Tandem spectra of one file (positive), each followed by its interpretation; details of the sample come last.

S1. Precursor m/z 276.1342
picco 120.081: 100 [C8H10N+]
picco 231.112: 16
picco 84.046: 15
picco 186.091: 12 [C12H12NO+ loss of C2H6N2O2]
picco 259.109: 6 [C14H15N2O3+ loss of NH3]
picco 103.054: 4 [C8H7+]
Assignment: Composition C14H18N3O3+; not identified further. Class: Carboxylic acids and derivatives. Confidence 1.00. Observed at 1.8 min.
Structure candidates for C14H17N3O3 [M+H]+, most likely first: Cyclo(S-Phe-S-Gln), NC(=O)CCC1NC(=O)C(Cc2ccccc2)NC1=O 30%; something else 70%

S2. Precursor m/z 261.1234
picco 107.049: 100 [C7H7O+]
picco 136.076: 69 [C8H10NO+]
picco 155.081: 32 [C7H11N2O2+]
picco 154.073: 31
picco 70.066: 29 [C4H8N+]
picco 86.098: 28
picco 147.114: 19
picco 110.070: 19
picco 244.164: 18
picco 147.043: 16
picco 261.123: 15 [C14H17N2O3+ (precursor)]
picco 233.129: 14 [C13H17N2O2+ loss of CO]
picco 98.062: 13
picco 113.072: 13
picco 119.049: 12 [C8H7O+]
picco 137.078: 11
picco 129.104: 10
picco 114.056: 10 [C5H8NO2+]
picco 187.089: 8
picco 108.053: 8
picco 84.081: 8 [C5H10N+]
picco 91.056: 7
picco 188.107: 7 [C12H14NO+ loss of C2H3NO2]
picco 157.132: 7
picco 226.157: 7
picco 197.126: 6
picco 156.084: 6
picco 146.062: 6
picco 130.065: 5 [C9H8N+]
picco 153.072: 5
picco 169.083: 5
picco 84.047: 5
Assignment: [M+H]+ of C14H16N2O3: cyclo(tyrosyl-prolyl), O=C1NC(Cc2ccc(O)cc2)C(=O)N2CCCC12, or an isomer much like it. Class: Carboxylic acids and derivatives. Confidence 0.93. Observed at 1.9 min.
Structure candidates for C14H16N2O3 [M+H]+, most likely first: cyclo(tyrosyl-prolyl), O=C1NC(Cc2ccc(O)cc2)C(=O)N2CCCC12 93%; something else 7%

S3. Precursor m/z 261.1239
picco 107.049: 100 [C7H7O+]
picco 154.073: 53 [C7H10N2O2+•]
picco 136.076: 50 [C8H10NO+]
picco 155.080: 31
picco 70.066: 27 [C4H8N+]
picco 86.097: 24 [C5H12N+]
picco 110.071: 21
picco 113.071: 17 [C5H9N2O+]
picco 119.050: 16 [C8H7O+]
picco 188.105: 15
picco 244.163: 14
picco 197.130: 14
picco 261.124: 11 [C14H17N2O3+ (precursor)]
picco 84.082: 9
picco 147.113: 8
picco 98.058: 7
picco 153.064: 7
picco 130.088: 7
picco 157.133: 7
picco 147.042: 6
picco 233.128: 6 [C13H17N2O2+ loss of CO]
picco 137.077: 6
picco 129.103: 6 [C6H13N2O+]
picco 245.169: 5
picco 113.108: 5 [C6H13N2+]
picco 148.077: 5
picco 91.055: 5 [C7H7+]
picco 187.089: 5
picco 101.005: 5
Assignment: [M+H]+ of C14H16N2O3: cyclo(tyrosyl-prolyl), O=C1NC(Cc2ccc(O)cc2)C(=O)N2CCCC12, or an isomer much like it. Confidence 0.95. Observed at 1.9 min.
Structure candidates for C14H16N2O3 [M+H]+, most likely first: cyclo(tyrosyl-prolyl), O=C1NC(Cc2ccc(O)cc2)C(=O)N2CCCC12 95%; something else 5%

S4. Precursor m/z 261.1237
picco 107.050: 100 [C7H7O+]
picco 136.076: 74 [C8H10NO+]
picco 154.074: 41 [C7H10N2O2+•]
picco 155.081: 35 [C7H11N2O2+]
picco 70.065: 22 [C4H8N+]
picco 86.097: 22
picco 113.071: 13 [C5H9N2O+]
picco 84.081: 12
picco 261.127: 12 [C14H17N2O3+ (precursor)]
picco 130.085: 11
picco 188.107: 10 [C12H14NO+ loss of C2H3NO2]
picco 147.114: 10
picco 108.052: 10
picco 98.061: 9 [C5H8NO+]
picco 147.044: 9 [C9H7O2+]
picco 91.055: 9 [C7H7+]
picco 244.169: 9
picco 137.082: 8
picco 157.135: 7
picco 119.049: 7 [C8H7O+]
picco 129.103: 7
picco 110.070: 6
picco 125.005: 5
picco 85.009: 5
picco 141.103: 4
picco 143.015: 4
Assignment: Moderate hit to cyclo(tyrosyl-prolyl), O=C1C(Cc2ccc(O)cc2)N=C(O)C2CCCN12; C14H16N2O3 as [M+H]+. The formula is firmer than the structure. Compound class: Organic acids and derivatives / Carboxylic acids and derivatives. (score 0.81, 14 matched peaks). Observed at 1.9 min.

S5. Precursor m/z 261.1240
picco 107.049: 100 [C7H7O+]
picco 136.076: 91 [C8H10NO+]
picco 154.074: 32 [C7H10N2O2+•]
picco 70.066: 32 [C4H8N+]
picco 155.081: 28 [C7H11N2O2+]
picco 113.071: 19 [C5H9N2O+]
picco 86.096: 16
picco 188.108: 13 [C12H14NO+ loss of C2H3NO2]
picco 119.050: 12 [C8H7O+]
picco 261.124: 11 [C14H17N2O3+ (precursor)]
picco 147.112: 11
picco 98.060: 10 [C5H8NO+]
picco 130.089: 10
picco 244.164: 9
picco 137.075: 8
picco 129.102: 8
picco 91.054: 8 [C7H7+]
picco 84.081: 7
picco 108.053: 6
picco 147.045: 6
picco 110.071: 6
picco 97.030: 6
picco 153.066: 6 [C7H9N2O2+]
picco 105.045: 5 [C6H5N2+]
picco 233.127: 5
picco 85.011: 5
Assignment: [M+H]+ of C14H16N2O3. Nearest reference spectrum cyclo(tyrosyl-prolyl), O=C1C(Cc2ccc(O)cc2)N=C(O)C2CCCN12; the fit is partial, so an isomer is as likely. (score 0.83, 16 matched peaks). Observed at 2.0 min.

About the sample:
Organism: Escherichia coli
MS platform: impact HD
Run details: extract: methanol-water (4:1)
Data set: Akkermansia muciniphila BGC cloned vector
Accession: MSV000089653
